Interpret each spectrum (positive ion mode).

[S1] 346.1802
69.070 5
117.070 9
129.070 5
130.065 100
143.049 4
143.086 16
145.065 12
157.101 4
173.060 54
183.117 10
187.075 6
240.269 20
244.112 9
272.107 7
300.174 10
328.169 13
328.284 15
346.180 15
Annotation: Ion formula C23H24NO2+; adduct and structure open. (p = 0.99). Observed at 4.5 min.
Peak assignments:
346.180 C23H24NO2+ (precursor)
328.169 C23H22NO+ (H2O lost)
300.174 C22H22N+ (CH2O2 lost)
272.107 C19H14NO+ (C4H10O lost)
244.112 C18H14N+
187.075 C12H11O2+
183.117 C14H15+
173.060 C11H9O2+
157.101 C12H13+
145.065 C10H9O+
143.086 C11H11+
130.065 C9H8N+
129.070 C10H9+
117.070 C9H9+
69.070 C5H9+

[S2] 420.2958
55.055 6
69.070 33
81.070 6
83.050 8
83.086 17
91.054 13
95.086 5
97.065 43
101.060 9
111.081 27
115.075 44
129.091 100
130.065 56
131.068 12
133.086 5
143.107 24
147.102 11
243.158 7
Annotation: Ion formula C21H42NO7+; adduct and structure open. (p = 0.99). Observed at 4.3 min.
Peak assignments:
243.158 C13H23O4+
147.102 C7H15O3+
143.107 C8H15O2+
133.086 C6H13O3+
129.091 C7H13O2+
115.075 C6H11O2+
111.081 C7H11O+
101.060 C5H9O2+
97.065 C6H9O+
95.086 C7H11+
91.054 C7H7+
83.086 C6H11+
83.050 C5H7O+
81.070 C6H9+
69.070 C5H9+
55.055 C4H7+

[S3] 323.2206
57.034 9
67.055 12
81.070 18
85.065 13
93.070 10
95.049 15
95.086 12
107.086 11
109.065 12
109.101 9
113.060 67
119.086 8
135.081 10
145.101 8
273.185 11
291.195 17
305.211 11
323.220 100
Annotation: Unknown. Observed at 4.1 min.

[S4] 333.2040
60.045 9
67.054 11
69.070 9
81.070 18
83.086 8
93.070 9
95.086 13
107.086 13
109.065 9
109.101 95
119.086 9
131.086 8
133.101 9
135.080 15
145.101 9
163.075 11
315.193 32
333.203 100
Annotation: Ion formula C18H30NaO4+; adduct and structure open. Class: Fatty Acyls. Another ion of the same compound would help confirm this. (p = 0.95). Observed at 3.2 min.
Peak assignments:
333.203 C18H30NaO4+ (precursor)
315.193 C18H28NaO3+ (H2O lost)
163.075 C10H11O2+
145.101 C11H13+
135.080 C9H11O+
133.101 C10H13+
131.086 C10H11+
119.086 C9H11+
109.101 C8H13+
109.065 C7H9O+
107.086 C8H11+
95.086 C7H11+
93.070 C7H9+
83.086 C6H11+
81.070 C6H9+
69.070 C5H9+
67.054 C5H7+

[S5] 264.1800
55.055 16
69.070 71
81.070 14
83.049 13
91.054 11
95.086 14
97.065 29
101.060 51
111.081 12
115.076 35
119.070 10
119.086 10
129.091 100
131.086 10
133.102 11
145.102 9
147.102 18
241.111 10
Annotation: Likely formula C12H22O5 ([M+NH4]+, ion C12H26NO5+). (p = 0.96). Observed at 3.2 min.
Peak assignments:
147.102 C7H15O3+
145.102 C11H13+
133.102 C10H13+
131.086 C10H11+
129.091 C7H13O2+
119.086 C9H11+
119.070 C5H11O3+
115.076 C6H11O2+
111.081 C7H11O+
101.060 C5H9O2+
97.065 C6H9O+
95.086 C7H11+
91.054 C7H7+
83.049 C5H7O+
81.070 C6H9+
69.070 C5H9+
55.055 C4H7+

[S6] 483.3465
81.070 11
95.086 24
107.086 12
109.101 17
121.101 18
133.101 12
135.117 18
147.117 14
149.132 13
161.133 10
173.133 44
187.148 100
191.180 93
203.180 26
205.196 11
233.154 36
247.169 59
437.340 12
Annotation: Level 3: related to the [M+H]+ ion of Ursolic acid 3-acetate, CC(=O)OC1CCC2(C)C(CCC3(C)C2CC=C2C4C(C)C(C)CCC4(C(=O)O)CCC23C)C1(C)C, with -CH4 (-16.0313 Da). Ion C31H47O4+, neutral C31H46O4. The scaffold is a hypothesis. Observed at 3.3 min.
Peak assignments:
247.169 C16H23O2+
233.154 C15H21O2+
205.196 C15H25+
203.180 C15H23+
191.180 C14H23+
187.148 C14H19+
173.133 C13H17+
161.133 C12H17+
149.132 C11H17+
147.117 C11H15+
135.117 C10H15+
133.101 C10H13+
121.101 C9H13+
109.101 C8H13+
107.086 C8H11+
95.086 C7H11+
81.070 C6H9+

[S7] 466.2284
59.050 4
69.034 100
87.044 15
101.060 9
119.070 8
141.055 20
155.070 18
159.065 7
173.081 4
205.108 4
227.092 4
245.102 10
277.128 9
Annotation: Likely formula C20H32O11 ([M+NH4]+, ion C20H36NO11+). Class: Carboxylic acids and derivatives. (p = 0.99). Observed at 3.2 min.
Peak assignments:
277.128 C12H21O7+
245.102 C11H17O6+
227.092 C11H15O5+
173.081 C8H13O4+
159.065 C7H11O4+
155.070 C8H11O3+
141.055 C7H9O3+
119.070 C5H11O3+
101.060 C5H9O2+
87.044 C4H7O2+
69.034 C4H5O+

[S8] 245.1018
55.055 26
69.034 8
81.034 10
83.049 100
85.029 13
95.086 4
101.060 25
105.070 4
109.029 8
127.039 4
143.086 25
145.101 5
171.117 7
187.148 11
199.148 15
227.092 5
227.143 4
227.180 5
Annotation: Ion formula C11H17O6+; adduct and structure open. (p = 1.00). Observed at 4.1 min.
Peak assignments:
227.092 C11H15O5+ (H2O lost)
127.039 C6H7O3+
109.029 C6H5O2+
105.070 C8H9+
101.060 C5H9O2+
95.086 C7H11+
85.029 C4H5O2+
83.049 C5H7O+
81.034 C5H5O+
69.034 C4H5O+
55.055 C4H7+

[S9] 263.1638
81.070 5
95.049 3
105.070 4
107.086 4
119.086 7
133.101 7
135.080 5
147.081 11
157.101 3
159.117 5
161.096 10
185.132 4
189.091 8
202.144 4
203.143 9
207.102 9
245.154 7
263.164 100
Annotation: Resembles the [M+H-H2O]+ spectrum of artemisinin (CC1CCC2C(C)C(=O)OC3OC4(C)CCC1C32OO4, m/z 265.1434); the precursor differs by +CH2 -O. Ion formula C16H23O3+. The formula is firmer than the structure. Observed at 3.1 min.
Peak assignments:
263.164 C16H23O3+ (precursor)
245.154 C16H21O2+ (H2O lost)
207.102 C12H15O3+ (C4H8 lost)
203.143 C14H19O+ (C2H4O2 lost)
189.091 C12H13O2+ (C4H10O lost)
185.132 C14H17+ (C2H6O3 lost)
161.096 C11H13O+
159.117 C12H15+
157.101 C12H13+
147.081 C10H11O+
135.080 C9H11O+
133.101 C10H13+
119.086 C9H11+
107.086 C8H11+
105.070 C8H9+
95.049 C6H7O+
81.070 C6H9+

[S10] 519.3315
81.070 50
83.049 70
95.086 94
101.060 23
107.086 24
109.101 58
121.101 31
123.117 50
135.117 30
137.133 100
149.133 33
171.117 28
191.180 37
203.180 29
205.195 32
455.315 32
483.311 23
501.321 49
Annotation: Likely formula C30H46O7 ([M+H]+, ion C30H47O7+). (p = 0.82). Observed at 4.2 min.
Peak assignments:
501.321 C30H45O6+ (H2O lost)
483.311 C30H43O5+ (2 H2O lost)
455.315 C29H43O4+ (CH2O2 + H2O lost)
205.195 C15H25+
203.180 C15H23+
191.180 C14H23+
171.117 C13H15+
149.133 C11H17+
137.133 C10H17+
135.117 C10H15+
123.117 C9H15+
121.101 C9H13+
109.101 C8H13+
107.086 C8H11+
101.060 C5H9O2+
95.086 C7H11+
83.049 C5H7O+
81.070 C6H9+
Possible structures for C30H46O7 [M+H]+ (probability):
CC(C)C1CCC2C1(C)CCC1(C)C3=CCC4C(C)(C(=O)O)C(O)C(O)C(O)C4(C(=O)O)C3CCC21C: 33%
COC(=O)C1(COC(C)=O)CCC2(C)C(CCC3C4(C)CCC(OC(C)=O)C(C)(C)C4CCC32C)C1=O: 12%
CC(=O)OCC12CCC3(C)C(CCC4C5(C)CCC(OC(C)=O)C(C)(C)C5CCC43C)C1(O)C2C(=O)O: 4%
something else: 51%

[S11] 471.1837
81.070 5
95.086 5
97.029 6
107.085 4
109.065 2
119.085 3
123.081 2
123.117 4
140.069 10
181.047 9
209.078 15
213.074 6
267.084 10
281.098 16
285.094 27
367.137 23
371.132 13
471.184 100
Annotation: Likely formula C20H32O11 ([M+Na]+, ion C20H32NaO11+). Class: Carboxylic acids and derivatives. Another ion of the same compound would help confirm this. (p = 0.92). Observed at 3.2 min.
Peak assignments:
471.184 C20H32NaO11+ (precursor)
367.137 C16H24NaO8+
285.094 C11H18NaO7+
281.098 C12H18NaO6+
267.084 C11H16NaO6+
213.074 C8H14NaO5+
209.078 C9H14NaO4+
181.047 C7H10NaO4+
123.117 C9H15+
123.081 C8H11O+
119.085 C9H11+
109.065 C7H9O+
107.085 C8H11+
97.029 C5H5O2+
95.086 C7H11+
81.070 C6H9+

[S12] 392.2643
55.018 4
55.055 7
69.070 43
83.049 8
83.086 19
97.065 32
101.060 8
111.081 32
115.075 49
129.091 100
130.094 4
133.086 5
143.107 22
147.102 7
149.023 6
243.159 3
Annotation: Likely formula C19H34O7 ([M+NH4]+, ion C19H38NO7+). Class: Fatty Acyls. (p = 0.97). Observed at 4.3 min.
Peak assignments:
149.023 C8H5O3+
147.102 C7H15O3+
143.107 C8H15O2+
133.086 C6H13O3+
129.091 C7H13O2+
115.075 C6H11O2+
111.081 C7H11O+
101.060 C5H9O2+
97.065 C6H9O+
83.086 C6H11+
83.049 C5H7O+
69.070 C5H9+
55.055 C4H7+

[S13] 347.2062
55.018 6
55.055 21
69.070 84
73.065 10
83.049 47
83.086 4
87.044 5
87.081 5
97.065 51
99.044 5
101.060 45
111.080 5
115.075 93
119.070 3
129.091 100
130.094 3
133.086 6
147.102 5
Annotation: Likely formula C17H30O7 ([M+H]+, ion C17H31O7+). (p = 0.99). Observed at 3.8 min.
Peak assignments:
147.102 C7H15O3+
133.086 C6H13O3+
129.091 C7H13O2+
115.075 C6H11O2+
111.080 C7H11O+
101.060 C5H9O2+
99.044 C5H7O2+
97.065 C6H9O+
87.081 C5H11O+
87.044 C4H7O2+
83.049 C5H7O+
73.065 C4H9O+
69.070 C5H9+
55.055 C4H7+
55.018 C3H3O+

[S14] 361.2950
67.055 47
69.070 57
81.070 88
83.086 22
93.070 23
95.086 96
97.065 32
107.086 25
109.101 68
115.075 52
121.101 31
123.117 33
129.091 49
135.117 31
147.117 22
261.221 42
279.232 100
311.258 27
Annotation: Likely formula C20H40O5 ([M+H]+, ion C20H41O5+). Class: Fatty Acyls. (p = 0.96). Observed at 4.0 min.
Peak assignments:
311.258 C19H35O3+ (CH6O2 lost)
279.232 C18H31O2+ (C2H10O3 lost)
261.221 C18H29O+
147.117 C11H15+
135.117 C10H15+
129.091 C7H13O2+
123.117 C9H15+
121.101 C9H13+
115.075 C6H11O2+
109.101 C8H13+
107.086 C8H11+
97.065 C6H9O+
95.086 C7H11+
93.070 C7H9+
83.086 C6H11+
81.070 C6H9+
69.070 C5H9+
67.055 C5H7+

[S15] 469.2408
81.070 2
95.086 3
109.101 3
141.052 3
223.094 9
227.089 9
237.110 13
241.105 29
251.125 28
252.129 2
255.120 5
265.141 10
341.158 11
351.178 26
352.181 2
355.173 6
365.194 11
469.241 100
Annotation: Likely formula C22H38O9 ([M+Na]+, ion C22H38NaO9+). (p = 0.97). Observed at 4.2 min.
Peak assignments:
469.241 C22H38NaO9+ (precursor)
365.194 C18H30NaO6+
355.173 C16H28NaO7+
351.178 C17H28NaO6+
341.158 C15H26NaO7+
265.141 C13H22NaO4+
255.120 C11H20NaO5+
251.125 C12H20NaO4+
241.105 C10H18NaO5+
237.110 C11H18NaO4+
227.089 C9H16NaO5+
223.094 C10H16NaO4+
141.052 C5H10NaO3+
109.101 C8H13+
95.086 C7H11+
81.070 C6H9+

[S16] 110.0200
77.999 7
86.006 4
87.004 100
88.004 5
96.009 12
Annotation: Unassigned. Observed at 4.3 min.

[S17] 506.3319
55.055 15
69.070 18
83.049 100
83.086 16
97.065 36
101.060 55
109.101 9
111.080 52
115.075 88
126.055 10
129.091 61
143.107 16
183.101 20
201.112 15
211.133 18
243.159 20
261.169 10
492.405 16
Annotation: Likely formula C25H44O9 ([M+NH4]+, ion C25H48NO9+). (p = 0.99). Observed at 4.5 min.
Peak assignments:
261.169 C13H25O5+
243.159 C13H23O4+
211.133 C12H19O3+
201.112 C10H17O4+
183.101 C10H15O3+
143.107 C8H15O2+
129.091 C7H13O2+
115.075 C6H11O2+
111.080 C7H11O+
109.101 C8H13+
101.060 C5H9O2+
97.065 C6H9O+
83.086 C6H11+
83.049 C5H7O+
69.070 C5H9+
55.055 C4H7+

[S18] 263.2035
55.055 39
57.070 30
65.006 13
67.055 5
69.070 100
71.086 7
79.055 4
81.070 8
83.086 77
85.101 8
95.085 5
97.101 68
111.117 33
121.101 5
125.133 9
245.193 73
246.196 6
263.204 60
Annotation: Likely formula C14H30O2S ([M+H]+, ion C14H31O2S+). (p = 0.94). Observed at 3.4 min.
Peak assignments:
263.204 C14H31O2S+ (precursor)
245.193 C14H29OS+ (H2O lost)
125.133 C9H17+
121.101 C9H13+
111.117 C8H15+
97.101 C7H13+
95.085 C7H11+
85.101 C6H13+
83.086 C6H11+
81.070 C6H9+
79.055 C6H7+
71.086 C5H11+
69.070 C5H9+
67.055 C5H7+
65.006 CH5OS+
57.070 C4H9+
55.055 C4H7+

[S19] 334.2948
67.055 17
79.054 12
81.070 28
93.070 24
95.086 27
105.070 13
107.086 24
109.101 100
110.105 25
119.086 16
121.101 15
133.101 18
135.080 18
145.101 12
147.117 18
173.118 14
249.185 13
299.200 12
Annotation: Ion formula C18H40NO4+; adduct and structure open. Another ion of the same compound would help confirm this. (p = 0.94). Observed at 3.2 min.
Peak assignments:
173.118 C9H17O3+
147.117 C11H15+
145.101 C11H13+
135.080 C9H11O+
133.101 C10H13+
121.101 C9H13+
119.086 C9H11+
109.101 C8H13+
107.086 C8H11+
105.070 C8H9+
95.086 C7H11+
93.070 C7H9+
81.070 C6H9+
79.054 C6H7+
67.055 C5H7+

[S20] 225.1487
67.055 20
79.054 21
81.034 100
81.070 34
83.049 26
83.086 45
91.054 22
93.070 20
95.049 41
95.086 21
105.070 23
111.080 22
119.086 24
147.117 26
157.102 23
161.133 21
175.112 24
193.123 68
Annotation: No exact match. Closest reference: FA 18:4;O ([M+H]+ 293.2111), shifted by -68.0626 (-C5H8). Formula C13H20O3, [M+H]+. The link is tentative. Observed at 3.1 min.
Peak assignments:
161.133 C12H17+ (CH2O2 + H2O lost)
147.117 C11H15+ (C2H6O3 lost)
119.086 C9H11+
111.080 C7H11O+
105.070 C8H9+
95.086 C7H11+
95.049 C6H7O+
93.070 C7H9+
91.054 C7H7+
83.086 C6H11+
83.049 C5H7O+
81.070 C6H9+
81.034 C5H5O+
79.054 C6H7+
67.055 C5H7+

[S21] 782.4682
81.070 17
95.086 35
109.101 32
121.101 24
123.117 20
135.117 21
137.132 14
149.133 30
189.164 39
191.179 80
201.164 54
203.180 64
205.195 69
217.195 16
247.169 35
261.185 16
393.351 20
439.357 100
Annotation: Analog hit: Zingibroside R1 | CC1(C)CCC2(C(=O)O)CCC3(C)C(=CCC4C5(C)CCC(OC6OC(C(=O)O)C(O)C(O)C6OC6OC(CO)C(O)C(O)C6O)C(C)(C)C5CCC43C)C2C1 | [M+NH4]+ | delta -30.0106 | -CH2O. Formula C41H64O13, [M+NH4]+. The scaffold is a hypothesis. Observed at 3.9 min.
Peak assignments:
439.357 C30H47O2+
393.351 C29H45+
261.185 C17H25O2+
247.169 C16H23O2+
217.195 C16H25+
205.195 C15H25+
203.180 C15H23+
201.164 C15H21+
191.179 C14H23+
189.164 C14H21+
149.133 C11H17+
137.132 C10H17+
135.117 C10H15+
123.117 C9H15+
121.101 C9H13+
109.101 C8H13+
95.086 C7H11+
81.070 C6H9+

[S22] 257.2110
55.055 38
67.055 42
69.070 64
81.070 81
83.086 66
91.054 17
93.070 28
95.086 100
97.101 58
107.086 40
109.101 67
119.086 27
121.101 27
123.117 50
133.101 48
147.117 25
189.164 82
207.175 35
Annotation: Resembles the [M+H]+ spectrum of FA 16:1 (m/z 255.2319); the precursor differs by +O -CH2. So [M+H]+ of C15H28O3. The formula is firmer than the structure. Observed at 3.2 min.
Peak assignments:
123.117 C9H15+
121.101 C9H13+
109.101 C8H13+
107.086 C8H11+
97.101 C7H13+
95.086 C7H11+
93.070 C7H9+
91.054 C7H7+
83.086 C6H11+
81.070 C6H9+
69.070 C5H9+
67.055 C5H7+
55.055 C4H7+

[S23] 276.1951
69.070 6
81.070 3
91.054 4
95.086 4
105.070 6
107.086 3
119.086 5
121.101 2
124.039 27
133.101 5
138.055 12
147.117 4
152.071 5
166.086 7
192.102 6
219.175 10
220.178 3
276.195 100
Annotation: Likely formula C17H25NO2 ([M+H]+, ion C17H26NO2+). (p = 0.92). Observed at 4.3 min.
Peak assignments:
276.195 C17H26NO2+ (precursor)
219.175 C15H23O+ (C2H3NO lost)
192.102 C11H14NO2+ (C6H12 lost)
166.086 C9H12NO2+
152.071 C8H10NO2+
147.117 C11H15+
138.055 C7H8NO2+
133.101 C10H13+
124.039 C6H6NO2+
121.101 C9H13+
119.086 C9H11+
107.086 C8H11+
105.070 C8H9+
95.086 C7H11+
91.054 C7H7+
81.070 C6H9+
69.070 C5H9+
Possible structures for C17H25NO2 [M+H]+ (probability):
CCC1Oc2cc[nH]c(=O)c2C2C(C)CC(C)CC12C: 10%
CC1CC(C)C2c3c(ccn(O)c3=O)CC(C)C2(C)C1: 8%
CCC1C2c3c(cc[nH]c3=O)OC1(C)CC(C)CC2C: 6%
something else: 76%

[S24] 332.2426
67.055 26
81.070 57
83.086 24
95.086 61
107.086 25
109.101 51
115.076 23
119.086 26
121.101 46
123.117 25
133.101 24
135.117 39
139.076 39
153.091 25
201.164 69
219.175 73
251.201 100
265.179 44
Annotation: Likely formula C17H30O5 ([M+NH4]+, ion C17H34NO5+). (p = 0.95). Observed at 3.7 min.
Peak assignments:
265.179 C16H25O3+ (CH9NO2 lost)
251.201 C16H27O2+ (CH7NO3 lost)
219.175 C15H23O+
201.164 C15H21+
153.091 C9H13O2+
139.076 C8H11O2+
135.117 C10H15+
133.101 C10H13+
123.117 C9H15+
121.101 C9H13+
119.086 C9H11+
115.076 C6H11O2+
109.101 C8H13+
107.086 C8H11+
95.086 C7H11+
83.086 C6H11+
81.070 C6H9+
67.055 C5H7+

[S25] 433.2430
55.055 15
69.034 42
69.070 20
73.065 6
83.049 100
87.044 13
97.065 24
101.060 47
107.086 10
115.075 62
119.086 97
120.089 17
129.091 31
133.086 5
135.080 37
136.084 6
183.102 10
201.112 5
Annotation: Ion formula C21H37O9+; adduct and structure open. (p = 0.95). Observed at 4.0 min.
Peak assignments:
201.112 C10H17O4+
183.102 C10H15O3+
135.080 C9H11O+
133.086 C6H13O3+
129.091 C7H13O2+
119.086 C9H11+
115.075 C6H11O2+
107.086 C8H11+
101.060 C5H9O2+
97.065 C6H9O+
87.044 C4H7O2+
83.049 C5H7O+
73.065 C4H9O+
69.070 C5H9+
69.034 C4H5O+
55.055 C4H7+

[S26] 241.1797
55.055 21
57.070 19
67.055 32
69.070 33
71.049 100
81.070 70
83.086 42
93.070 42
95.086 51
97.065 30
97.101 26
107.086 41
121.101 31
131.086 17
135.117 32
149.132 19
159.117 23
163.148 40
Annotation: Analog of FA 18:2;O; mass difference -56.0626, -C4H8. Formula C14H24O3, [M+H]+. Suggests C4H8 fewer (shorter chain). The scaffold is a hypothesis. Observed at 4.0 min.
Peak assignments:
163.148 C12H19+ (C2H6O3 lost)
159.117 C12H15+ (C2H10O3 lost)
149.132 C11H17+ (C3H8O3 lost)
135.117 C10H15+
131.086 C10H11+
121.101 C9H13+
107.086 C8H11+
97.101 C7H13+
97.065 C6H9O+
95.086 C7H11+
93.070 C7H9+
83.086 C6H11+
81.070 C6H9+
71.049 C4H7O+
69.070 C5H9+
67.055 C5H7+
57.070 C4H9+
55.055 C4H7+

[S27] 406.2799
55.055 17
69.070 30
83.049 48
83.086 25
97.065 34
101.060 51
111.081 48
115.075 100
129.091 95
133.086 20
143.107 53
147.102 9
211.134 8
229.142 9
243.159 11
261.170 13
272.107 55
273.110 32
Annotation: Likely formula C20H36O7 ([M+NH4]+, ion C20H40NO7+). Class: Fatty Acyls. (p = 0.97). Observed at 4.0 min.
Peak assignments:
261.170 C13H25O5+
243.159 C13H23O4+
211.134 C12H19O3+
147.102 C7H15O3+
143.107 C8H15O2+
133.086 C6H13O3+
129.091 C7H13O2+
115.075 C6H11O2+
111.081 C7H11O+
101.060 C5H9O2+
97.065 C6H9O+
83.086 C6H11+
83.049 C5H7O+
69.070 C5H9+
55.055 C4H7+

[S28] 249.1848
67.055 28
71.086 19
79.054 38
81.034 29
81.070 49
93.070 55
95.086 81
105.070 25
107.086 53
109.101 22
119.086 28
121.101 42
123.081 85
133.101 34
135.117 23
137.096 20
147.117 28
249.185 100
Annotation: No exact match. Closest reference: FA 18:3;O ([M+H-H2O]+ 277.2162), shifted by -28.0313 (-C2H4). That gives C16H25O2+. The formula is firmer than the structure. Observed at 4.1 min.
Peak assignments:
249.185 C16H25O2+ (precursor)
147.117 C11H15+
137.096 C9H13O+
135.117 C10H15+
133.101 C10H13+
123.081 C8H11O+
121.101 C9H13+
119.086 C9H11+
109.101 C8H13+
107.086 C8H11+
105.070 C8H9+
95.086 C7H11+
93.070 C7H9+
81.070 C6H9+
81.034 C5H5O+
79.054 C6H7+
71.086 C5H11+
67.055 C5H7+

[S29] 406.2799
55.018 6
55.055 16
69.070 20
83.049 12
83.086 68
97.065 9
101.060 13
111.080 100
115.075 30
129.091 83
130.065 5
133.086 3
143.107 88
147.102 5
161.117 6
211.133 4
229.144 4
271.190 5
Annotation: Likely formula C20H36O7 ([M+NH4]+, ion C20H40NO7+). Class: Fatty Acyls. (p = 0.99). Observed at 4.5 min.
Peak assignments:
271.190 C15H27O4+
161.117 C8H17O3+
147.102 C7H15O3+
143.107 C8H15O2+
129.091 C7H13O2+
115.075 C6H11O2+
111.080 C7H11O+
101.060 C5H9O2+
97.065 C6H9O+
83.086 C6H11+
83.049 C5H7O+
69.070 C5H9+
55.055 C4H7+
55.018 C3H3O+

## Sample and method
Source given for the study: environmental samples
Mass spectrometer: Q Exactive
Preparation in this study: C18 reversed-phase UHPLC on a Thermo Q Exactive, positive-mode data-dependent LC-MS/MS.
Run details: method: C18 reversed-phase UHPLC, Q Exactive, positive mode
Study: EMP 500 Metabolomics
Accession: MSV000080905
